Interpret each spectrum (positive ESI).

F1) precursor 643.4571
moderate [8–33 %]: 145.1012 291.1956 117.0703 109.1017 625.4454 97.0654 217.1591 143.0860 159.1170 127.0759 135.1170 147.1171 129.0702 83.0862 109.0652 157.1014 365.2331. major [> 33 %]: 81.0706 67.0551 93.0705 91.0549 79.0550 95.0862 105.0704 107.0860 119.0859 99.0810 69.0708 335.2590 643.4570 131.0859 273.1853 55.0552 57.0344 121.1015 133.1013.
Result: Ion formula C39H63O7+; adduct and structure open. CE 27.5.
Fragment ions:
- 55.0552 C4H7+
- 57.0344 C3H5O+
- 67.0551 C5H7+
- 69.0708 C5H9+
- 79.0550 C6H7+
- 81.0706 C6H9+
- 83.0862 C6H11+
- 91.0549 C7H7+
- 93.0705 C7H9+
- 95.0862 C7H11+
- 97.0654 C6H9O+
- 99.0810 C6H11O+
- 105.0704 C8H9+
- 107.0860 C8H11+
- 109.0652 C7H9O+
- 109.1017 C8H13+
- 117.0703 C9H9+
- 119.0859 C9H11+
- 121.1015 C9H13+
- 127.0759 C7H11O2+
- 129.0702 C10H9+
- 131.0859 C10H11+
- 133.1013 C10H13+
- 135.1170 C10H15+
- 143.0860 C11H11+
- 145.1012 C11H13+
- 147.1171 C11H15+
- 157.1014 C12H13+
- 159.1170 C12H15+
- 217.1591 C15H21O+
- 273.1853 C18H25O2+
- 291.1956 C18H27O3+
- 335.2590 C21H35O3+
- 365.2331 C21H33O5+
- 643.4570 C39H63O7+ precursor

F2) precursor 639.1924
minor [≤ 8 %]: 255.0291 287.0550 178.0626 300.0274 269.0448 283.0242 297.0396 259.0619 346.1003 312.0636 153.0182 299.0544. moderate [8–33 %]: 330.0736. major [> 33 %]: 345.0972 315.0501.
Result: Ion C29H35O16+, likely [M+H]+ of C29H34O16; structure open. CE 27.5.
Fragment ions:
- 287.0550 C15H11O6+
- 315.0501 C16H11O7+
- 330.0736 C17H14O7+•
- 345.0972 C18H17O7+

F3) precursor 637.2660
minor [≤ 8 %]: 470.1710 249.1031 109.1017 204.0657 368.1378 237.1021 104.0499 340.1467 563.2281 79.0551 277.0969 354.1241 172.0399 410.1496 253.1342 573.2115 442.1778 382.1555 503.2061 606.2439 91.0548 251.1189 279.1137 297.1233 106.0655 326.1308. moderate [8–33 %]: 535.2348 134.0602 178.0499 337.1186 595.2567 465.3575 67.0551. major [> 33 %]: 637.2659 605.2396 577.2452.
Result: Ion C36H37N4O7+, likely [M+H]+ of C36H36N4O7; structure open. CE 27.5.
Fragment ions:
- 67.0551 C5H7+
- 79.0551 C6H7+
- 91.0548 C7H7+
- 104.0499 C7H6N+
- 106.0655 C7H8N+
- 109.1017 C8H13+
- 134.0602 C8H8NO+
- 172.0399 C10H6NO2+
- 178.0499 C9H8NO3+
- 204.0657 C11H10NO3+
- 237.1021 C15H13N2O+
- 249.1031 C16H13N2O+
- 251.1189 C16H15N2O+
- 253.1342 C16H17N2O+
- 279.1137 C17H15N2O2+
- 297.1233 C17H17N2O3+
- 337.1186 C19H17N2O4+
- 354.1241 C22H16N3O2+
- 382.1555 C24H20N3O2+
- 442.1778 C26H24N3O4+
- 535.2348 C32H31N4O4+
- 577.2452 C34H33N4O5+
- 595.2567 C34H35N4O6+
- 605.2396 C35H33N4O6+
- 637.2659 C36H37N4O7+ precursor

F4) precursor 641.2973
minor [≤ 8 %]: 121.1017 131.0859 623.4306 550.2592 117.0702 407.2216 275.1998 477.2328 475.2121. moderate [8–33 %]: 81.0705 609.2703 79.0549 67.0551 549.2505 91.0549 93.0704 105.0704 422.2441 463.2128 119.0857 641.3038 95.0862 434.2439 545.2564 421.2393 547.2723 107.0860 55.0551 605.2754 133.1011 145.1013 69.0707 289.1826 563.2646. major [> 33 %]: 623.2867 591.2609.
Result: Ion C36H41N4O7+, likely [M+H]+ of C36H40N4O7; structure open. CE 27.5.
Fragment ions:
- 55.0551 C4H7+
- 67.0551 C5H7+
- 69.0707 C5H9+
- 79.0549 C6H7+
- 81.0705 C6H9+
- 91.0549 C7H7+
- 93.0704 C7H9+
- 95.0862 C7H11+
- 105.0704 C8H9+
- 107.0860 C8H11+
- 117.0702 C9H9+
- 119.0857 C9H11+
- 121.1017 C9H13+
- 131.0859 C10H11+
- 133.1011 C10H13+
- 145.1013 C11H13+
- 422.2441 C25H32N3O3+
- 434.2439 C26H32N3O3+
- 475.2121 C29H31O6+
- 477.2328 C35H29N2+
- 549.2505 C33H33N4O4+
- 591.2609 C35H35N4O5+
- 623.2867 C36H39N4O6+
- 641.3038 C36H41N4O7+ precursor

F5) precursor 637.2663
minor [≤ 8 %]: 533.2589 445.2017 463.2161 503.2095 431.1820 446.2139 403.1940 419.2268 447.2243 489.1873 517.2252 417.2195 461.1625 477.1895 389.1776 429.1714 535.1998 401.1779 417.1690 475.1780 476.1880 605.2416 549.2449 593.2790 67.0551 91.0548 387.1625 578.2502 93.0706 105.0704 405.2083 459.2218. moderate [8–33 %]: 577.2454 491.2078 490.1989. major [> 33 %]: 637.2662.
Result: Ion C36H37N4O7+, likely [M+H]+ of C36H36N4O7; structure open. CE 27.5.
Fragment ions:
- 67.0551 C5H7+
- 91.0548 C7H7+
- 93.0706 C7H9+
- 105.0704 C8H9+
- 387.1625 C26H19N4+
- 389.1776 C26H21N4+
- 401.1779 C27H21N4+
- 417.2195 C26H29N2O3+
- 419.2268 C30H29NO+•
- 445.2017 C28H29O5+
- 446.2139 C31H28NO2+
- 461.1625 C28H21N4O3+
- 463.2161 C31H29NO3+•
- 476.1880 C31H26NO4+
- 490.1989 C27H28N3O6+
- 533.2589 C35H35NO4+•
- 535.1998 C31H27N4O5+
- 577.2454 C34H33N4O5+
- 593.2790 C35H37N4O5+
- 605.2416 C35H33N4O6+
- 637.2662 C36H37N4O7+ precursor
Possible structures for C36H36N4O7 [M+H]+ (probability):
- C=CC1=C(C)C2=NC1=CC1=NC(=CC3=NC4=C(C5=NC(=C2)C(C)C5CCC(=O)OC)C(O)(C(=O)OC)OC(=O)C4=C3C)C(CC)=C1C 10%
- not listed 90%

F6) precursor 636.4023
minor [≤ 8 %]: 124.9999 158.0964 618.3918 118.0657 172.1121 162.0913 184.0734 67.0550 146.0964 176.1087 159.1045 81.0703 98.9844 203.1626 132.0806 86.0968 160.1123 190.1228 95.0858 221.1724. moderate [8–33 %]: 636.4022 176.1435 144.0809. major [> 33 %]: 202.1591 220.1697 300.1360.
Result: Formula only (level 4): C35H58NO7P, [M+H]+. CE 27.5.
Fragment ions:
- 118.0657 C8H8N+
- 124.9999 C2H6O4P+
- 144.0809 C10H10N+
- 158.0964 C11H12N+
- 172.1121 C12H14N+
- 176.1435 C12H18N+
- 202.1591 C14H20N+
- 220.1697 C14H22NO+
- 300.1360 C14H23NO4P+
- 618.3918 C35H57NO6P+
- 636.4022 C35H59NO7P+ precursor

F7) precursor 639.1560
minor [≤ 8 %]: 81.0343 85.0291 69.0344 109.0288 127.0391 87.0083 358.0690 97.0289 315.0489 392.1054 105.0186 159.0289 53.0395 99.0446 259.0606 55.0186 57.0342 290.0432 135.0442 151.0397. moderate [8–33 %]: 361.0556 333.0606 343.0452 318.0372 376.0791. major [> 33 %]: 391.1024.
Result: Ion C28H31O17+, likely [M+H]+ of C28H30O17; structure open. Likely class: Flavonoids. CE 27.5.
Fragment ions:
- 69.0344 C4H5O+
- 81.0343 C5H5O+
- 85.0291 C4H5O2+
- 109.0288 C6H5O2+
- 127.0391 C6H7O3+
- 318.0372 C15H10O8+•
- 333.0606 C16H13O8+
- 343.0452 C17H11O8+
- 361.0556 C17H13O9+
- 391.1024 C19H19O9+

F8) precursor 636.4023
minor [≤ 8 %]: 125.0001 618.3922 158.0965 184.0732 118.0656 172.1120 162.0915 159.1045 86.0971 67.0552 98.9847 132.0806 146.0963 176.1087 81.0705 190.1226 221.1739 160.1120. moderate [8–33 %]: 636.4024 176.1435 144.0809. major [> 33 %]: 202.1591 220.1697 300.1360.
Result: Ion C35H59NO7P+; neutral C35H58NO7P, RDBE 8; structure open. CE 27.5.
Fragment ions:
- 118.0656 C8H8N+
- 125.0001 C2H6O4P+
- 144.0809 C10H10N+
- 158.0965 C11H12N+
- 172.1120 C12H14N+
- 176.1435 C12H18N+
- 184.0732 C5H15NO4P+
- 202.1591 C14H20N+
- 220.1697 C14H22NO+
- 300.1360 C14H23NO4P+
- 618.3922 C35H57NO6P+
- 636.4024 C35H59NO7P+ precursor

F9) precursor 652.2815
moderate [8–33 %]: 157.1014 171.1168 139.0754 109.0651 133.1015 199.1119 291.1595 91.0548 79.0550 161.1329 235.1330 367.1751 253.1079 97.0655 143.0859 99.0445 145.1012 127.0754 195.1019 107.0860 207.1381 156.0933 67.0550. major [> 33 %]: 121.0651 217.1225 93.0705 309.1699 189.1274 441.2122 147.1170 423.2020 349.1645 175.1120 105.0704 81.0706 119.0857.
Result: Ion C28H46NO16+; neutral C28H42O16, RDBE 8; structure open. CE 27.5.
Fragment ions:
- 67.0550 C5H7+
- 79.0550 C6H7+
- 81.0706 C6H9+
- 91.0548 C7H7+
- 93.0705 C7H9+
- 97.0655 C6H9O+
- 99.0445 C5H7O2+
- 105.0704 C8H9+
- 107.0860 C8H11+
- 109.0651 C7H9O+
- 119.0857 C9H11+
- 121.0651 C8H9O+
- 127.0754 C7H11O2+
- 133.1015 C10H13+
- 139.0754 C8H11O2+
- 143.0859 C11H11+
- 145.1012 C11H13+
- 147.1170 C11H15+
- 157.1014 C12H13+
- 161.1329 C12H17+
- 171.1168 C13H15+
- 175.1120 C12H15O+
- 189.1274 C13H17O+
- 195.1019 C11H15O3+
- 199.1119 C14H15O+
- 207.1381 C13H19O2+
- 217.1225 C14H17O2+
- 235.1330 C14H19O3+
- 253.1079 C13H17O5+
- 291.1595 C17H23O4+
- 309.1699 C17H25O5+
- 349.1645 C19H25O6+
- 367.1751 C19H27O7+
- 423.2020 C22H31O8+
- 441.2122 C22H33O9+

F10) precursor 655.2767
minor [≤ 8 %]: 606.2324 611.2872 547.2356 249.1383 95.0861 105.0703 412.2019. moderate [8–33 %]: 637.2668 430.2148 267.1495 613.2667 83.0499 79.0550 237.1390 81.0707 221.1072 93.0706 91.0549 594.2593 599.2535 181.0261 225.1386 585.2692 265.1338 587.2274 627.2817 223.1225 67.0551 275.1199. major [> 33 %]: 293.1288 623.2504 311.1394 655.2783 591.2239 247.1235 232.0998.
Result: Ion C36H39N4O8+, likely [M+H]+ of C36H38N4O8; structure open. CE 27.5.
Fragment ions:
- 67.0551 C5H7+
- 79.0550 C6H7+
- 81.0707 C6H9+
- 83.0499 C5H7O+
- 91.0549 C7H7+
- 93.0706 C7H9+
- 95.0861 C7H11+
- 105.0703 C8H9+
- 221.1072 C15H13N2+
- 225.1386 C15H17N2+
- 232.0998 C16H12N2+•
- 237.1390 C16H17N2+
- 247.1235 C17H15N2+
- 265.1338 C17H17N2O+
- 267.1495 C17H19N2O+
- 275.1199 C6H19N4O8+
- 293.1288 C18H17N2O2+
- 311.1394 C18H19N2O3+
- 412.2019 C26H26N3O2+
- 430.2148 C26H28N3O3+
- 591.2239 C34H31N4O6+
- 611.2872 C35H39N4O6+
- 613.2667 C34H37N4O7+
- 623.2504 C35H35N4O7+
- 627.2817 C35H39N4O7+
- 637.2668 C36H37N4O7+
- 655.2783 C36H39N4O8+ precursor

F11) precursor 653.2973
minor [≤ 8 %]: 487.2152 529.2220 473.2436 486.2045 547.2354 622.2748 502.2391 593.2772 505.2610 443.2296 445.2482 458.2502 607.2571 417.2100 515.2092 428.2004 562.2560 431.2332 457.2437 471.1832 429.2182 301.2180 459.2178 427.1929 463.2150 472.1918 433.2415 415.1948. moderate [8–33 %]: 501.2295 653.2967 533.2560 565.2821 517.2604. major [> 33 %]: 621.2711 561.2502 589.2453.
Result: Ion C37H41N4O7+, likely [M+H]+ of C37H40N4O7; structure open. CE 27.5.
Fragment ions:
- 473.2436 C29H33N2O4+
- 486.2045 C28H28N3O5+
- 487.2152 C31H27N4O2+
- 502.2391 C34H32NO3+
- 547.2354 C33H31N4O4+
- 561.2502 C34H33N4O4+
- 565.2821 C34H37N4O4+
- 589.2453 C35H33N4O5+
- 593.2772 C35H37N4O5+
- 621.2711 C36H37N4O6+
- 653.2967 C37H41N4O7+ precursor
Possible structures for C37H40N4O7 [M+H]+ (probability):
- C=Cc1c2[nH]c(c1C)C=C1N=C(C(=C(O)C(=O)OC)C3=NC(=CC4=NC(=C2)C(C)=C4CC)C(C)=C3C(=O)OC)C(CCC(=O)OC)C1C 20%
- C=Cc1c(C)c2cc3nc(c4c5nc(cc6[nH]c(cc1[nH]2)c(C)c6CC)C(C)=C5C(=O)OC4(OC)C(=O)OC)C(CCC(=O)OC)C3C 12%
- C=CC1=C(C)C2=NC1=Cc1[nH]c(c(CC)c1C)C=C1N=C(C(C(=O)OC)=C1C)C(C(=O)OC)=C1N=C(C2=CO)C(C)C1CCC(=O)OC 8%
- C=CC1=C(C)C2=NC1=CC1=NC(=C(CC)C1=CO)C=C1N=C(C(CC(=O)OC)=C3NC(=C2)C(C)C3CCC(=O)OC)C(C(=O)OC)=C1C 8%
- not listed 52%

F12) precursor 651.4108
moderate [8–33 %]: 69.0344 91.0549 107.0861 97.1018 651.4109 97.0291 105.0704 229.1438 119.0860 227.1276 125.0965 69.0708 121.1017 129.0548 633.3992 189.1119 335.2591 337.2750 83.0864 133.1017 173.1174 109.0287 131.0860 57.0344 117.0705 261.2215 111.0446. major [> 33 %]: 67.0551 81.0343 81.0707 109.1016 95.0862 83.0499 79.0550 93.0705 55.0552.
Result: Ion formula C36H59O10+; adduct and structure open. CE 27.5.
Fragment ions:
- 55.0552 C4H7+
- 57.0344 C3H5O+
- 67.0551 C5H7+
- 69.0344 C4H5O+
- 69.0708 C5H9+
- 79.0550 C6H7+
- 81.0343 C5H5O+
- 81.0707 C6H9+
- 83.0499 C5H7O+
- 83.0864 C6H11+
- 91.0549 C7H7+
- 93.0705 C7H9+
- 95.0862 C7H11+
- 97.0291 C5H5O2+
- 97.1018 C7H13+
- 105.0704 C8H9+
- 107.0861 C8H11+
- 109.0287 C6H5O2+
- 109.1016 C8H13+
- 111.0446 C6H7O2+
- 117.0705 C9H9+
- 119.0860 C9H11+
- 121.1017 C9H13+
- 125.0965 C8H13O+
- 129.0548 C6H9O3+
- 131.0860 C10H11+
- 133.1017 C10H13+
- 173.1174 C9H17O3+
- 189.1119 C9H17O4+
- 227.1276 C12H19O4+
- 229.1438 C12H21O4+
- 261.2215 C18H29O+
- 335.2591 C21H35O3+
- 337.2750 C21H37O3+
- 651.4109 C36H59O10+ precursor

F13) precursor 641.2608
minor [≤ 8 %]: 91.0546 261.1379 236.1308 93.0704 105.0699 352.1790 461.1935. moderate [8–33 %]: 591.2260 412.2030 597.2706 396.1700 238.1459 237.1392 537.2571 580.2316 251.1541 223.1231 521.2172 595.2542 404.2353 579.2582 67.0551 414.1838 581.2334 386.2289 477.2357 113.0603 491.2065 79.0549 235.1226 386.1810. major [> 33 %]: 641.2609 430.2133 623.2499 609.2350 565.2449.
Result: Ion C35H37N4O8+, likely [M+H]+ of C35H36N4O8; structure open. CE 27.5.
Fragment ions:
- 67.0551 C5H7+
- 79.0549 C6H7+
- 91.0546 C7H7+
- 93.0704 C7H9+
- 105.0699 C8H9+
- 113.0603 C6H9O2+
- 223.1231 C15H15N2+
- 237.1392 C16H17N2+
- 251.1541 C17H19N2+
- 396.1700 C22H24N2O5+•
- 404.2353 C25H30N3O2+
- 412.2030 C26H26N3O2+
- 430.2133 C26H28N3O3+
- 461.1935 C23H29N2O8+
- 565.2449 C33H33N4O5+
- 580.2316 C33H32N4O6+•
- 591.2260 C34H31N4O6+
- 609.2350 C34H33N4O7+
- 641.2609 C35H37N4O8+ precursor

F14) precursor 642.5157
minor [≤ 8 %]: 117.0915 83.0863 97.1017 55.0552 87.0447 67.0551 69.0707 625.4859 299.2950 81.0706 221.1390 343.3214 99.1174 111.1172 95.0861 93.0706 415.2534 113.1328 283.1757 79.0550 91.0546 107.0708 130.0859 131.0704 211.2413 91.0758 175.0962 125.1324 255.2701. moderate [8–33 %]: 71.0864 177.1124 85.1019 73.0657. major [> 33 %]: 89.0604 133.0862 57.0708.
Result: Ion C33H72NO10+, likely [M+NH4]+ of C33H68O10; structure open. CE 27.5.
Fragment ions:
- 55.0552 C4H7+
- 57.0708 C4H9+
- 67.0551 C5H7+
- 69.0707 C5H9+
- 71.0864 C5H11+
- 73.0657 C4H9O+
- 81.0706 C6H9+
- 83.0863 C6H11+
- 85.1019 C6H13+
- 87.0447 C4H7O2+
- 89.0604 C4H9O2+
- 97.1017 C7H13+
- 117.0915 C6H13O2+
- 133.0862 C6H13O3+
- 177.1124 C8H17O4+
- 221.1390 C10H21O5+
- 299.2950 C19H39O2+
- 343.3214 C21H43O3+
Possible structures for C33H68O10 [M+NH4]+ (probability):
- CCCCCCCCCCCCCCCOCCOCCOCCOCCOCCOCCOCCOCCOCCO 30%
- not listed 70%

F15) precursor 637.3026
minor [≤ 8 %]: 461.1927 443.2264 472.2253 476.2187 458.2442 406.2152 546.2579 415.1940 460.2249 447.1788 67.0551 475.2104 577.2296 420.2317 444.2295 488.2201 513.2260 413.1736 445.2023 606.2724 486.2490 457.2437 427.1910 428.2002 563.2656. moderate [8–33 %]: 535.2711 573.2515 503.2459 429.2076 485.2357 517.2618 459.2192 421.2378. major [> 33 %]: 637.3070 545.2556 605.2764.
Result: Ion C37H41N4O6+, likely [M+H]+ of C37H40N4O6; structure open. CE 27.5.
Fragment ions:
- 67.0551 C5H7+
- 415.1940 C28H23N4+
- 421.2378 C27H33O4+
- 458.2442 C28H32N3O3+
- 461.1927 C35H25O+
- 472.2253 C28H30N3O4+
- 476.2187 C27H30N3O5+
- 485.2357 C32H29N4O+
- 488.2201 C28H30N3O5+
- 517.2618 C33H33N4O2+
- 535.2711 C33H35N4O3+
- 545.2556 C34H33N4O3+
- 573.2515 C35H33N4O4+
- 605.2764 C36H37N4O5+
- 637.3070 C37H41N4O6+ precursor
Possible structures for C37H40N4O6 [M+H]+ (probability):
- C=Cc1c(C)c2cc3[nH]c(cc4nc(c(CC(=O)OC)c5nc(cc1[nH]2)C(C)=C5C(=O)OC)C(CCC(=O)OC)C4C)c(C)c3C=C 23%
- not listed 77%

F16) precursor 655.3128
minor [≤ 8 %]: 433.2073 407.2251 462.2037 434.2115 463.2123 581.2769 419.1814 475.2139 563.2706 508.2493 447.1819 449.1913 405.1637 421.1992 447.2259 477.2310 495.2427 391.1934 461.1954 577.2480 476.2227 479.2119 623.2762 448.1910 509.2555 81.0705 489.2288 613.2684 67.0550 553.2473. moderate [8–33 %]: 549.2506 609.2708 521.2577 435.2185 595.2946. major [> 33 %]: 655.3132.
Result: Ion C37H43N4O7+, likely [M+H]+ of C37H42N4O7; structure open. Likely class: Tetrapyrroles and derivatives. CE 27.5.
Fragment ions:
- 67.0550 C5H7+
- 81.0705 C6H9+
- 391.1934 C26H23N4+
- 407.2251 C27H27N4+
- 419.1814 C21H27N2O7+
- 421.1992 C21H29N2O7+
- 447.2259 C22H31N4O6+
- 449.1913 C34H25O+
- 462.2037 C26H28N3O5+
- 463.2123 C28H31O6+
- 476.2227 C32H30NO3+
- 477.2310 C30H29N4O2+
- 479.2119 C34H27N2O+
- 508.2493 C33H34NO4+
- 549.2506 C33H33N4O4+
- 553.2473 C32H33N4O5+
- 581.2769 C34H37N4O5+
- 609.2708 C35H37N4O6+
- 613.2684 C34H37N4O7+
- 655.3132 C37H43N4O7+ precursor

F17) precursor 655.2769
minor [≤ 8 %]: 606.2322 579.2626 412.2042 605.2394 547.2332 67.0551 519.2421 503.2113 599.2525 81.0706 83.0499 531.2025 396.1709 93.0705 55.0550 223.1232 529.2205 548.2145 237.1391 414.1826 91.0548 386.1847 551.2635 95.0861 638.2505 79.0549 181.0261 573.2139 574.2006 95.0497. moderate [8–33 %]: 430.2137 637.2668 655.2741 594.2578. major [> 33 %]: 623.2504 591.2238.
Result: Ion C36H39N4O8+, likely [M+H]+ of C36H38N4O8; structure open. CE 27.5.
Fragment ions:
- 67.0551 C5H7+
- 81.0706 C6H9+
- 83.0499 C5H7O+
- 396.1709 C25H22N3O2+
- 412.2042 C26H26N3O2+
- 430.2137 C26H28N3O3+
- 531.2025 C31H31O8+
- 547.2332 C32H35O8+
- 579.2626 C34H35N4O5+
- 591.2238 C34H31N4O6+
- 599.2525 C33H35N4O7+
- 605.2394 C35H33N4O6+
- 623.2504 C35H35N4O7+
- 637.2668 C36H37N4O7+
- 655.2741 C36H39N4O8+ precursor

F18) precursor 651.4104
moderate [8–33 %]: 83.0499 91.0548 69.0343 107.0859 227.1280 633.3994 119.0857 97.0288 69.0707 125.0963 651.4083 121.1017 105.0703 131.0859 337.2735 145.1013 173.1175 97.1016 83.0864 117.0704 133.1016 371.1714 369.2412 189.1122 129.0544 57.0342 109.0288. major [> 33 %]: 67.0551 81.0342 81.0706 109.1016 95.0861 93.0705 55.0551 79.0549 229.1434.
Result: Ion formula C36H59O10+; adduct and structure open. CE 27.5.
Fragment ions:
- 55.0551 C4H7+
- 57.0342 C3H5O+
- 67.0551 C5H7+
- 69.0343 C4H5O+
- 69.0707 C5H9+
- 79.0549 C6H7+
- 81.0342 C5H5O+
- 81.0706 C6H9+
- 83.0499 C5H7O+
- 83.0864 C6H11+
- 91.0548 C7H7+
- 93.0705 C7H9+
- 95.0861 C7H11+
- 97.0288 C5H5O2+
- 97.1016 C7H13+
- 105.0703 C8H9+
- 107.0859 C8H11+
- 109.0288 C6H5O2+
- 109.1016 C8H13+
- 117.0704 C9H9+
- 119.0857 C9H11+
- 121.1017 C9H13+
- 125.0963 C8H13O+
- 129.0544 C6H9O3+
- 131.0859 C10H11+
- 133.1016 C10H13+
- 145.1013 C11H13+
- 173.1175 C9H17O3+
- 189.1122 C9H17O4+
- 227.1280 C12H19O4+
- 229.1434 C12H21O4+
- 371.1714 C18H27O8+
- 651.4083 C36H59O10+ precursor

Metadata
Source given for the study: Helianthus annuus
Mass spectrometer: Q Exactive
Dataset: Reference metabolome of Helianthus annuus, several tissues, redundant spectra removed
